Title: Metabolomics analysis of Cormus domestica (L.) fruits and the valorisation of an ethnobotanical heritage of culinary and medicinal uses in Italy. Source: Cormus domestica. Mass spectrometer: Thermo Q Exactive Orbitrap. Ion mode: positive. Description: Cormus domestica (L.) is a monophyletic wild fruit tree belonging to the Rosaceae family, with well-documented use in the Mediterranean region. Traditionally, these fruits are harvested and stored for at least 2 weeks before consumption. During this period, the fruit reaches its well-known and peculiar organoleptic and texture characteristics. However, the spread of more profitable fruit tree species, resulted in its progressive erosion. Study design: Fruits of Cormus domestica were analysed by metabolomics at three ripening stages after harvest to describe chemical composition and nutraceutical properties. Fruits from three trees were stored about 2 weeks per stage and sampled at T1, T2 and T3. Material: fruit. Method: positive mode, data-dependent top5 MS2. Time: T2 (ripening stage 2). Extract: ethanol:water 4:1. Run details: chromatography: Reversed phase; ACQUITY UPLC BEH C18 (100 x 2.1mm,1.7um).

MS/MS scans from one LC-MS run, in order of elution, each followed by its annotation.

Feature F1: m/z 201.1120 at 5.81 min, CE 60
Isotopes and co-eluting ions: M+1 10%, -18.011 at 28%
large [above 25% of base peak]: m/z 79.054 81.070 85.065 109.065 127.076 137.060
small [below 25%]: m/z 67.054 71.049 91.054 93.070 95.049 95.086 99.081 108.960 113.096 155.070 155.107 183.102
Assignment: Composition C10H17O4+; not identified further. (p = 1.00).
Peak assignments: 67.054 C5H7+ | 79.054 C6H7+ | 81.070 C6H9+ | 85.065 C5H9O+ | 91.054 C7H7+ | 93.070 C7H9+ | 95.049 C6H7O+ | 109.065 C7H9O+ | 113.096 C7H13O+ | 127.076 C7H11O2+ | 137.060 C8H9O2+ | 155.070 C8H11O3+ | 155.107 C9H15O2+

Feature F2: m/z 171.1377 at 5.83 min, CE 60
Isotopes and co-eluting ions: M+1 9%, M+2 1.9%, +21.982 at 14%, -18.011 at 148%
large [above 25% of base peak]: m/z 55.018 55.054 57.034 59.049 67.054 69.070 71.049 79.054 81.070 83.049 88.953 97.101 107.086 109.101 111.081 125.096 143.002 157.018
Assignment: Likely formula C10H18O2 ([M+H]+, ion C10H19O2+). (p = 0.97).
Peak assignments: 55.018 C3H3O+ | 55.054 C4H7+ | 57.034 C3H5O+ | 59.049 C3H7O+ | 67.054 C5H7+ | 69.070 C5H9+ | 71.049 C4H7O+ | 79.054 C6H7+ | 81.070 C6H9+ | 83.049 C5H7O+ | 97.101 C7H13+ | 107.086 C8H11+ | 109.101 C8H13+ | 111.081 C7H11O+ | 125.096 C8H13O+

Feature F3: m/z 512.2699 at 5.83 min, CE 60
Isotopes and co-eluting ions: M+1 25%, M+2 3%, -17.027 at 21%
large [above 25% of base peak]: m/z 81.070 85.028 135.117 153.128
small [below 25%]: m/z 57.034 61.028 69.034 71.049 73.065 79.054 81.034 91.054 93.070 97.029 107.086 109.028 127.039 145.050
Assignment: Likely formula C22H38O12 ([M+NH4]+, ion C22H42NO12+). (p = 0.94).
Peak assignments: 57.034 C3H5O+ | 61.028 C2H5O2+ | 69.034 C4H5O+ | 71.049 C4H7O+ | 73.065 C4H9O+ | 79.054 C6H7+ | 81.034 C5H5O+ | 81.070 C6H9+ | 85.028 C4H5O2+ | 91.054 C7H7+ | 93.070 C7H9+ | 97.029 C5H5O2+ | 107.086 C8H11+ | 109.028 C6H5O2+ | 127.039 C6H7O3+ | 135.117 C10H15+ | 145.050 C6H9O4+ | 153.128 C10H17O+

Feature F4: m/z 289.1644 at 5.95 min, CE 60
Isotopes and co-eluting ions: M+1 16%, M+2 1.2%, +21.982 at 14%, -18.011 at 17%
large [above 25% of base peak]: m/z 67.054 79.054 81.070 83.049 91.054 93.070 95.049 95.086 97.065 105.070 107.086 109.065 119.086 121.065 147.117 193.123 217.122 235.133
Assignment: Likely formula C14H24O6 ([M+H]+, ion C14H25O6+). (p = 0.94).
Peak assignments: 67.054 C5H7+ | 79.054 C6H7+ | 81.070 C6H9+ | 83.049 C5H7O+ | 91.054 C7H7+ | 93.070 C7H9+ | 95.049 C6H7O+ | 95.086 C7H11+ | 97.065 C6H9O+ | 105.070 C8H9+ | 107.086 C8H11+ | 109.065 C7H9O+ | 119.086 C9H11+ | 121.065 C8H9O+ | 147.117 C11H15+ | 193.123 C12H17O2+ | 217.122 C14H17O2+ | 235.133 C14H19O3+
Possible structures for C14H24O6 [M+H]+ (probability): 3,10-dihydroxy-4,9-dimethyldodec-6-enedioic acid, CC(CC=CCC(C)C(O)CC(=O)O)C(O)CC(=O)O 0.30 | something else 0.70

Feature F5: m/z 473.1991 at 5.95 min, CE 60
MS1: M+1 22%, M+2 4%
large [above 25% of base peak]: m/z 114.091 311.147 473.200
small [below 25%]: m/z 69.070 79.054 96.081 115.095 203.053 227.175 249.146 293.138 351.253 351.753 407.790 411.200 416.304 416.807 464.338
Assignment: Likely formula C20H34O11 ([M+Na]+, ion C20H34NaO11+). (p = 0.99).
Peak assignments: 69.070 C5H9+ | 79.054 C6H7+ | 203.053 C6H12NaO6+ | 249.146 C13H22NaO3+ | 311.147 C14H24NaO6+ | 411.200 C19H32NaO8+ | 473.200 C20H34NaO11+ (precursor)
Possible structures for C20H34O11 [M+Na]+ (probability): CC(CC=CCC(C)C(CC(=O)O)OC1OC(CO)C(O)C(O)C1O)C(O)CC(=O)O 0.11 | something else 0.89

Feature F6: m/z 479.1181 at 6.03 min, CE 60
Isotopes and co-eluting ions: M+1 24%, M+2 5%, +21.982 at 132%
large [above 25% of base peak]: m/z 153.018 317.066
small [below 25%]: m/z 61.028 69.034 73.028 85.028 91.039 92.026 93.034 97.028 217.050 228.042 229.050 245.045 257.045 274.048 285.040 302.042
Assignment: Isorhamnetin-3-O-glucoside, C22H22O12, [M+H]+, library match (level 2). SMILES COc1cc(-c2oc3cc(O)cc(O)c3c(=O)c2OC2OC(CO)C(O)C(O)C2O)ccc1O A positional isomer or stereoisomer could give the same spectrum.
Peak assignments: 61.028 C2H5O2+ | 69.034 C4H5O+ | 73.028 C3H5O2+ | 85.028 C4H5O2+ | 91.039 C3H7O3+ | 93.034 C6H5O+ | 97.028 C5H5O2+ | 153.018 C7H5O4+ | 217.050 C12H9O4+ | 229.050 C13H9O4+ | 245.045 C13H9O5+ | 257.045 C14H9O5+ | 285.040 C15H9O6+ | 302.042 C15H10O7+• | 317.066 C16H13O7+

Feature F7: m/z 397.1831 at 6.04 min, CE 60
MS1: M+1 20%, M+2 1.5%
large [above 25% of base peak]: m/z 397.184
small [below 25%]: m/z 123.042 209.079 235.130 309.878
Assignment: Composition C18H30NaO8+; not identified further. (p = 0.93).
Peak assignments: 123.042 C5H8NaO2+ | 209.079 C9H14NaO4+ | 235.130 C12H20NaO3+ | 397.184 C18H30NaO8+ (precursor)

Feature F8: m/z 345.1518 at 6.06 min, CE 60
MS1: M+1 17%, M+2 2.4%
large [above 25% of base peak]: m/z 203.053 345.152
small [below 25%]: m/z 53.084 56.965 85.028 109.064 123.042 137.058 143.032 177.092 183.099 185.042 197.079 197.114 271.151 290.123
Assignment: Likely formula C14H26O8 ([M+Na]+, ion C14H26NaO8+). Class: Fatty Acyls. (p = 0.97).
Peak assignments: 123.042 C5H8NaO2+ | 137.058 C6H10NaO2+ | 177.092 C11H13O2+ | 183.099 C8H16NaO3+ | 185.042 C6H10NaO5+ | 197.079 C8H14NaO4+ | 197.114 C9H18NaO3+ | 203.053 C6H12NaO6+ | 345.152 C14H26NaO8+ (precursor)
Possible structures for C14H26O8 [M+Na]+ (probability): CCCCCC(CC(=O)O)OC1OC(CO)C(O)C(O)C1O 0.14 | something else 0.86
